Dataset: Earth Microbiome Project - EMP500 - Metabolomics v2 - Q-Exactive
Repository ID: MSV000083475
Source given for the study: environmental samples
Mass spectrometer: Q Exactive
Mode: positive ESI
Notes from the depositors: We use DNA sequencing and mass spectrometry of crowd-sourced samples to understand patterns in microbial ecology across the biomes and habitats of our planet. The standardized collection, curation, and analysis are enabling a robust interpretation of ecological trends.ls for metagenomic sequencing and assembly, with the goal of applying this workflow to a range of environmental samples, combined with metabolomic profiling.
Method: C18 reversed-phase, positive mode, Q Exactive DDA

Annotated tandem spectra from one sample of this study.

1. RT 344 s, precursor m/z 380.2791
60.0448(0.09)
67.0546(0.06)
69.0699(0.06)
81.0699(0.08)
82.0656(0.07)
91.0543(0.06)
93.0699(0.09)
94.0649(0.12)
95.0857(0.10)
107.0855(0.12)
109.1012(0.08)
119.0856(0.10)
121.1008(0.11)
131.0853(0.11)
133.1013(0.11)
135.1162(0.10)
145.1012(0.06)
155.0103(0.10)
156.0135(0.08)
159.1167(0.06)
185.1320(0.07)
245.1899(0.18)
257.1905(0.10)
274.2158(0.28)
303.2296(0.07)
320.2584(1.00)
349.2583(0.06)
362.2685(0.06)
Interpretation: Composition C22H38NO4+; not identified further.
Peaks:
- 362.2685 C22H36NO3+ (loss of H2O)
- 320.2584 C20H34NO2+ (loss of C2H4O2)
- 274.2158 C18H28NO+
- 245.1899 C17H25O+
- 185.1320 C14H17+
- 159.1167 C12H15+
- 145.1012 C11H13+
- 135.1162 C10H15+
- 133.1013 C10H13+
- 131.0853 C10H11+
- 119.0856 C9H11+
- 109.1012 C8H13+
- 107.0855 C8H11+
- 95.0857 C7H11+
- 94.0649 C6H8N+
- 93.0699 C7H9+
- 91.0543 C7H7+
- 82.0656 C5H8N+
- 81.0699 C6H9+
- 69.0699 C5H9+
- 67.0546 C5H7+
- 60.0448 C2H6NO+

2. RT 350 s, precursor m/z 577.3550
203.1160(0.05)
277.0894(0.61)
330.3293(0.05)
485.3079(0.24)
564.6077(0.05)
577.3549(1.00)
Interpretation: No annotation.

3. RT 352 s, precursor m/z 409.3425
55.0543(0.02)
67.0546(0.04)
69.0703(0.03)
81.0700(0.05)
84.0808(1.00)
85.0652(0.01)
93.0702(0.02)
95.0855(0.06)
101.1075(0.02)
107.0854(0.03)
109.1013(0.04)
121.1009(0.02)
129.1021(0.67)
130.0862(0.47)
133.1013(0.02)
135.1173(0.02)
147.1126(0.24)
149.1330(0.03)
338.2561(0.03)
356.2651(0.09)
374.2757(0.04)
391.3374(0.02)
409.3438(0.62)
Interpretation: C24H45N2O3+; most likely C24H44N2O3 as [M+H]+. No structure assigned. Likely class: Carboxylic acids and derivatives.
Peaks:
- 409.3438 C24H45N2O3+ (precursor)
- 147.1126 C6H15N2O2+
- 130.0862 C6H12NO2+
- 129.1021 C6H13N2O+
- 109.1013 C8H13+
- 95.0855 C7H11+
- 84.0808 C5H10N+
- 81.0700 C6H9+

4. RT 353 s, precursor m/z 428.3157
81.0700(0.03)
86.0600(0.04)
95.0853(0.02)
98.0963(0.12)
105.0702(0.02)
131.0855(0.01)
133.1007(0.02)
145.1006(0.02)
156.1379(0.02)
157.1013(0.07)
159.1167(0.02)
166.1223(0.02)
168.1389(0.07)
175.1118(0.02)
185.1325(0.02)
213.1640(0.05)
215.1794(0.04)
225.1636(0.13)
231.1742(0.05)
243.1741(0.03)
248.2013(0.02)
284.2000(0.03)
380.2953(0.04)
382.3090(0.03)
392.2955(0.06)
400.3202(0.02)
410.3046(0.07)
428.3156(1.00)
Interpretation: Composition C27H42NO3+; not identified further. Likely class: Steroids and steroid derivatives.
Peaks:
- 428.3156 C27H42NO3+ (precursor)
- 410.3046 C27H40NO2+ (loss of H2O)
- 400.3202 C26H42NO2+ (loss of CO)
- 392.2955 C27H38NO+ (loss of 2 H2O)
- 382.3090 C26H40NO+ (loss of CH2O2)
- 380.2953 C26H38NO+ (loss of CH4O2)
- 284.2000 C19H26NO+
- 248.2013 C16H26NO+
- 243.1741 C17H23O+
- 231.1742 C16H23O+
- 225.1636 C17H21+
- 215.1794 C16H23+
- 213.1640 C16H21+
- 185.1325 C14H17+
- 175.1118 C12H15O+
- 168.1389 C10H18NO+
- 166.1223 C10H16NO+
- 159.1167 C12H15+
- 157.1013 C12H13+
- 156.1379 C9H18NO+
- 145.1006 C11H13+
- 133.1007 C10H13+
- 131.0855 C10H11+
- 105.0702 C8H9+
- 98.0963 C6H12N+
- 95.0853 C7H11+
- 86.0600 C4H8NO+
- 81.0700 C6H9+

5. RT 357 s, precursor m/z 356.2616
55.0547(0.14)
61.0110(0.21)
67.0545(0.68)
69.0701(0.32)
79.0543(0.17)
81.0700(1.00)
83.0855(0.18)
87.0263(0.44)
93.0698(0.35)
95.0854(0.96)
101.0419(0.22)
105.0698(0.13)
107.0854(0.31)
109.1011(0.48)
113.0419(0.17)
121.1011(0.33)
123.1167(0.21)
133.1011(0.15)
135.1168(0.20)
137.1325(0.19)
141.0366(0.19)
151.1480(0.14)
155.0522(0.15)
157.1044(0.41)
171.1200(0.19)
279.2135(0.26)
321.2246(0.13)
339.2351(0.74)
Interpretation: C20H38NO2S+ fits the precursor and fragments; [M+H]+ of C20H37NO2S. Structure not assigned.
Peaks:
- 339.2351 C20H35O2S+ (loss of NH3)
- 321.2246 C20H33OS+ (loss of H2O + NH3)
- 279.2135 C18H31S+ (loss of C2H7NO2)
- 171.1200 C10H19S+
- 157.1044 C9H17S+
- 155.0522 C8H11OS+
- 151.1480 C11H19+
- 141.0366 C7H9OS+
- 137.1325 C10H17+
- 135.1168 C10H15+
- 133.1011 C10H13+
- 123.1167 C9H15+
- 113.0419 C6H9S+
- 109.1011 C8H13+
- 107.0854 C8H11+
- 105.0698 C8H9+
- 101.0419 C5H9S+
- 95.0854 C7H11+
- 93.0698 C7H9+
- 87.0263 C4H7S+
- 83.0855 C6H11+
- 81.0700 C6H9+
- 79.0543 C6H7+
- 69.0701 C5H9+
- 67.0545 C5H7+
- 61.0110 C2H5S+
- 55.0547 C4H7+

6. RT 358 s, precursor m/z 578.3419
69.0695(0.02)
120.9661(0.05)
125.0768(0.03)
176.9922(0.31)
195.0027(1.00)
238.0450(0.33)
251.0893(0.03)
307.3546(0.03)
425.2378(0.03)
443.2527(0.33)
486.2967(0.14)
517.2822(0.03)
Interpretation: No confident match or formula.

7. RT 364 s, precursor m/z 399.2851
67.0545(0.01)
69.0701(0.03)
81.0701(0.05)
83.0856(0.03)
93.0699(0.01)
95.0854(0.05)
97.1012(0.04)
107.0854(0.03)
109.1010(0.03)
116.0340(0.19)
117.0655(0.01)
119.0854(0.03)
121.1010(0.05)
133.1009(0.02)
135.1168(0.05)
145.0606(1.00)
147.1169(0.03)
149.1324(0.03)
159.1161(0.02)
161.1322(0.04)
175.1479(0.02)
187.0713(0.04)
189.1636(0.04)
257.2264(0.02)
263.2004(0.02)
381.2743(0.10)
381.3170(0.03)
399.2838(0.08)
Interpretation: Composition C21H39N2O5+; not identified further. Likely class: Carboxylic acids and derivatives.
Peaks:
- 399.2838 C21H39N2O5+ (precursor)
- 381.2743 C21H37N2O4+ (loss of H2O)
- 145.0606 C5H9N2O3+
- 135.1168 C10H15+
- 116.0340 C4H6NO3+
- 95.0854 C7H11+
- 81.0701 C6H9+

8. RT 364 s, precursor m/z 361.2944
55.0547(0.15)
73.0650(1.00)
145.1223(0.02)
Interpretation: Composition C20H41O5+; not identified further.
Peaks:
- 73.0650 C4H9O+
- 55.0547 C4H7+

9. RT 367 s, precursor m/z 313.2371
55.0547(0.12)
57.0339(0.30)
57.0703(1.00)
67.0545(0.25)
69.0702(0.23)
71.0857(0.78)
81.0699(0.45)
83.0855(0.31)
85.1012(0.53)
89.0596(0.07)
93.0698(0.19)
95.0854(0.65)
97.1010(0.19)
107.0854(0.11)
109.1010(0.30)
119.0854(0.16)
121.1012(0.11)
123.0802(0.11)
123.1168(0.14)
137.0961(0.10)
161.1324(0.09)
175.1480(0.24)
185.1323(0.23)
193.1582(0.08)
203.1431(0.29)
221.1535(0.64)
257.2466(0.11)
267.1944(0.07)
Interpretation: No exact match. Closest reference: MG 12:0 ([M+H-H2O]+ 257.2111), shifted by +56.0262 (+C3H4O). That gives C18H33O4+. The formula is firmer than the structure.
Peaks:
- 137.0961 C9H13O+
- 123.1168 C9H15+
- 123.0802 C8H11O+
- 119.0854 C9H11+
- 109.1010 C8H13+
- 107.0854 C8H11+
- 97.1010 C7H13+
- 95.0854 C7H11+
- 93.0698 C7H9+
- 85.1012 C6H13+
- 83.0855 C6H11+
- 81.0699 C6H9+
- 71.0857 C5H11+
- 69.0702 C5H9+
- 67.0545 C5H7+
- 57.0703 C4H9+
- 57.0339 C3H5O+
- 55.0547 C4H7+

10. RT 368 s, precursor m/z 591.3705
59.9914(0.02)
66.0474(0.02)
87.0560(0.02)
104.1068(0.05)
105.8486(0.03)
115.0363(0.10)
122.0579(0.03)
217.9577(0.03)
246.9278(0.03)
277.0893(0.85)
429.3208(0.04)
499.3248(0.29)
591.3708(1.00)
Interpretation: No annotation.

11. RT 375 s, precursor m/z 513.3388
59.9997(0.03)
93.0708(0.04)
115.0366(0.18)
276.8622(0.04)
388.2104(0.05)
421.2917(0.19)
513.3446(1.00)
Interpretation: Unassigned.

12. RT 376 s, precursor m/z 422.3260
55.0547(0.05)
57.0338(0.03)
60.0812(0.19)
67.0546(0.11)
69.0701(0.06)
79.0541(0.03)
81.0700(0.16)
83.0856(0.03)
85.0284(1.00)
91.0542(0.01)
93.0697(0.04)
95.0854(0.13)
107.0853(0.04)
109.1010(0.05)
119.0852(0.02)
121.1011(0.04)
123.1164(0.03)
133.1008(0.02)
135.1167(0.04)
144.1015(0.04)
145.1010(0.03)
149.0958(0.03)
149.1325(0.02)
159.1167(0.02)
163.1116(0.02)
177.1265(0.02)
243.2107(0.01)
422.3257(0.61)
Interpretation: Composition C25H44NO4+; not identified further. Likely class: Fatty Acyls.
Peaks:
- 422.3257 C25H44NO4+ (precursor)
- 109.1010 C8H13+
- 95.0854 C7H11+
- 85.0284 C4H5O2+
- 81.0700 C6H9+
- 69.0701 C5H9+
- 67.0546 C5H7+
- 60.0812 C3H10N+
- 55.0547 C4H7+

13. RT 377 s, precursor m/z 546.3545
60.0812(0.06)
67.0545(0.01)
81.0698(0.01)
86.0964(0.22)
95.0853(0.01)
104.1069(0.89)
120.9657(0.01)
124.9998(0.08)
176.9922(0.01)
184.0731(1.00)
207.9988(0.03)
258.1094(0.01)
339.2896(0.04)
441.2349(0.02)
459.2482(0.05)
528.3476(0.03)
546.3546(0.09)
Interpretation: lysophosphatidylcholine; LPC 20:3; C28H52NO7P; [M+H]+.
Peaks:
- 546.3546 C28H53NO7P+ (precursor)
- 184.0731 C5H15NO4P+
- 124.9998 C2H6O4P+
- 104.1069 C5H14NO+
- 86.0964 C5H12N+
- 60.0812 C3H10N+

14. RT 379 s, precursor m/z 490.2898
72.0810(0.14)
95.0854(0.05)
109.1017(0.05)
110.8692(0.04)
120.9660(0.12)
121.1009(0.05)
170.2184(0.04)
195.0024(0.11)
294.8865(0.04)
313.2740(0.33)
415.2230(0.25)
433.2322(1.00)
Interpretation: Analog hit: LPE 16:0 | [M+Na]+ | delta +14.0157 | +CH2. That gives C22H46NO7P ([M+Na]+). Probably one more CH2 (methylated form or homolog); the site is not known. The formula is firmer than the structure.
Peaks:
- 433.2322 C19H39NaO7P+ (loss of C3H7N)
- 415.2230 C19H37NaO6P+ (loss of C3H9NO)
- 313.2740 C19H37O3+
- 195.0024 C3H9NaO6P+
- 109.1017 C8H13+
- 95.0854 C7H11+

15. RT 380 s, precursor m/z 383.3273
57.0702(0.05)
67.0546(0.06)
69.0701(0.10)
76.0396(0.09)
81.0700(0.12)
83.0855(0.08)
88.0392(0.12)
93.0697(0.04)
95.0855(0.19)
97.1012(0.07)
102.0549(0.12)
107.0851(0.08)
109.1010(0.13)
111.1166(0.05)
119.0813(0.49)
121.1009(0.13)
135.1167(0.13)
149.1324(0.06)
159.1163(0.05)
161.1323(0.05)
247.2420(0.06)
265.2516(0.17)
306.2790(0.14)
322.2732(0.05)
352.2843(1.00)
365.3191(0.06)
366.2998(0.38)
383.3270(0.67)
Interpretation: Best ion formula, uncertain: C22H43N2O3+.
Structure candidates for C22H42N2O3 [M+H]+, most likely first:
- 4-amino-2-[[(Z)-octadec-9-enoyl]amino]butanoic acid, CCCCCCCCC=CCCCCCCCC(=O)NC(CCN)C(=O)O (10%)
- none of these (90%)
Peaks:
- 383.3270 C22H43N2O3+ (precursor)
- 366.2998 C22H40NO3+ (loss of NH3)
- 352.2843 C21H38NO3+ (loss of CH5N)
- 322.2732 C20H36NO2+ (loss of C2H7NO)
- 306.2790 C20H36NO+ (loss of C2H7NO2)
- 265.2516 C18H33O+
- 247.2420 C18H31+
- 161.1323 C12H17+
- 159.1163 C12H15+
- 149.1324 C11H17+
- 135.1167 C10H15+
- 119.0813 C4H11N2O2+
- 111.1166 C8H15+
- 109.1010 C8H13+
- 107.0851 C8H11+
- 102.0549 C4H8NO2+
- 97.1012 C7H13+
- 95.0855 C7H11+
- 93.0697 C7H9+
- 88.0392 C3H6NO2+
- 83.0855 C6H11+
- 81.0700 C6H9+
- 76.0396 C2H6NO2+
- 69.0701 C5H9+
- 67.0546 C5H7+
- 57.0702 C4H9+

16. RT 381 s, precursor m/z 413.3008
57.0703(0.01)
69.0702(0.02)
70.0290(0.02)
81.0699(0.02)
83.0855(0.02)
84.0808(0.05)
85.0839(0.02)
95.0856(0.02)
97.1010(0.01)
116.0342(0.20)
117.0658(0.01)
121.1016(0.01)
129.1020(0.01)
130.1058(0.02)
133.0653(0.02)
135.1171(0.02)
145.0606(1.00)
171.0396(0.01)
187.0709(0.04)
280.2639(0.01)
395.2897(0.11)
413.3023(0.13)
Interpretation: Composition C22H41N2O5+; not identified further. Likely class: Carboxylic acids and derivatives.
Peaks:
- 413.3023 C22H41N2O5+ (precursor)
- 395.2897 C22H39N2O4+ (loss of H2O)
- 145.0606 C5H9N2O3+
- 116.0342 C4H6NO3+
- 84.0808 C5H10N+

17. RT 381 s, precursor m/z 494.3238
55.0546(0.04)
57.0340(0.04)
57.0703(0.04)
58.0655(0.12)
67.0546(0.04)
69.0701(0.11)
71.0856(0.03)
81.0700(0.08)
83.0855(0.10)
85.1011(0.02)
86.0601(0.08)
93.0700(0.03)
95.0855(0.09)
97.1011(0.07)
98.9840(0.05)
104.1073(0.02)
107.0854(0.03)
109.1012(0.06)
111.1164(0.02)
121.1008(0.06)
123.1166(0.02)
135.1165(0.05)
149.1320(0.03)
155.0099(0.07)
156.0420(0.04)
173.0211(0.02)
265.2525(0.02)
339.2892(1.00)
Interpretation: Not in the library, but it fragments like LPE 18:1 offset by +14.0157 = +CH2. So [M+H]+ of C24H48NO7P. Reads as one more CH2 (methylated form or homolog). The scaffold is a hypothesis.
Peaks:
- 339.2892 C21H39O3+
- 265.2525 C18H33O+
- 173.0211 C3H10O6P+
- 156.0420 C3H11NO4P+
- 155.0099 C3H8O5P+
- 149.1320 C11H17+
- 135.1165 C10H15+
- 123.1166 C9H15+
- 111.1164 C8H15+
- 109.1012 C8H13+
- 107.0854 C8H11+
- 98.9840 H4O4P+
- 97.1011 C7H13+
- 95.0855 C7H11+
- 93.0700 C7H9+
- 85.1011 C6H13+
- 83.0855 C6H11+
- 81.0700 C6H9+
- 71.0856 C5H11+
- 69.0701 C5H9+
- 67.0546 C5H7+
- 57.0703 C4H9+
- 57.0340 C3H5O+
- 55.0546 C4H7+

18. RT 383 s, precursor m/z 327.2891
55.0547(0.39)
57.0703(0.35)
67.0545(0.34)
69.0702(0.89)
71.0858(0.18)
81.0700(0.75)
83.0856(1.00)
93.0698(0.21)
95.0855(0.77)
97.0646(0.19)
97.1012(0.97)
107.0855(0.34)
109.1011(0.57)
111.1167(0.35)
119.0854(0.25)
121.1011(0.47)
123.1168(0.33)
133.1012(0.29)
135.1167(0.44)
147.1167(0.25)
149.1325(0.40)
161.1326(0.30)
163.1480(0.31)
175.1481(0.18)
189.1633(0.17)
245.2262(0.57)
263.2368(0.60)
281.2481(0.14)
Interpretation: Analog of FA 18:2 ethyl ester; mass difference +18.0106, +H2O. That gives C20H39O3+. Likely change: water added: a hydrated form, or a less dehydrated ion of the same compound. The formula is firmer than the structure.
Peaks:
- 281.2481 C18H33O2+ (loss of C2H6O)
- 263.2368 C18H31O+ (loss of C2H8O2)
- 245.2262 C18H29+ (loss of C2H10O3)
- 175.1481 C13H19+
- 163.1480 C12H19+
- 161.1326 C12H17+
- 149.1325 C11H17+
- 147.1167 C11H15+
- 135.1167 C10H15+
- 133.1012 C10H13+
- 123.1168 C9H15+
- 119.0854 C9H11+
- 111.1167 C8H15+
- 109.1011 C8H13+
- 107.0855 C8H11+
- 97.1012 C7H13+
- 97.0646 C6H9O+
- 95.0855 C7H11+
- 93.0698 C7H9+
- 83.0856 C6H11+
- 81.0700 C6H9+

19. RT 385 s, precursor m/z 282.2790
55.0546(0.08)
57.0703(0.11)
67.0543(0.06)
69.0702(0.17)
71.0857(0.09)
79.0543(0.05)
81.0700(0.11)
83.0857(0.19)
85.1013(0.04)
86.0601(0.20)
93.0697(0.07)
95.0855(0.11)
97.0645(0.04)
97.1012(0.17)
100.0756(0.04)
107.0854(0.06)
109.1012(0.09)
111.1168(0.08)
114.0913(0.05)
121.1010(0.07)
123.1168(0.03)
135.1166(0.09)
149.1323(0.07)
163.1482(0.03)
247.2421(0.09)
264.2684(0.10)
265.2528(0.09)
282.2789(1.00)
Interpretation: Composition C18H36NO+; not identified further. Likely class: Fatty Acyls.
Peaks:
- 282.2789 C18H36NO+ (precursor)
- 265.2528 C18H33O+ (loss of NH3)
- 264.2684 C18H34N+ (loss of H2O)
- 247.2421 C18H31+ (loss of H2O + NH3)
- 149.1323 C11H17+
- 135.1166 C10H15+
- 123.1168 C9H15+
- 114.0913 C6H12NO+
- 111.1168 C8H15+
- 109.1012 C8H13+
- 107.0854 C8H11+
- 100.0756 C5H10NO+
- 97.1012 C7H13+
- 97.0645 C6H9O+
- 95.0855 C7H11+
- 93.0697 C7H9+
- 86.0601 C4H8NO+
- 85.1013 C6H13+
- 83.0857 C6H11+
- 81.0700 C6H9+
- 79.0543 C6H7+
- 71.0857 C5H11+
- 69.0702 C5H9+
- 67.0543 C5H7+
- 57.0703 C4H9+
- 55.0546 C4H7+

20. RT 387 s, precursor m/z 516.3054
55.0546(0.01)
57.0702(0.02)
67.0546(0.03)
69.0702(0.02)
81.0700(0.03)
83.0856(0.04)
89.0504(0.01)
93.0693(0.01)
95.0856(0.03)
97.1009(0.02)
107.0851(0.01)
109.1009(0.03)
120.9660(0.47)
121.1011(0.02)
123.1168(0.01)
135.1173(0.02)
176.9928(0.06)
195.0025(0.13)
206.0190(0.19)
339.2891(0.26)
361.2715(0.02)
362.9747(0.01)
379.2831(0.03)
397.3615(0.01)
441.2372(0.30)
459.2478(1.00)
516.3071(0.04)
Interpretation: [M+Na]+ of LPE 19:1, C24H48NO7P.
Peaks:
- 516.3071 C24H48NNaO7P+ (precursor)
- 459.2478 C21H41NaO7P+ (loss of C3H7N)
- 441.2372 C21H39NaO6P+ (loss of C3H9NO)
- 339.2891 C21H39O3+
- 206.0190 C4H10NNaO5P+
- 195.0025 C3H9NaO6P+
- 176.9928 C3H7NaO5P+
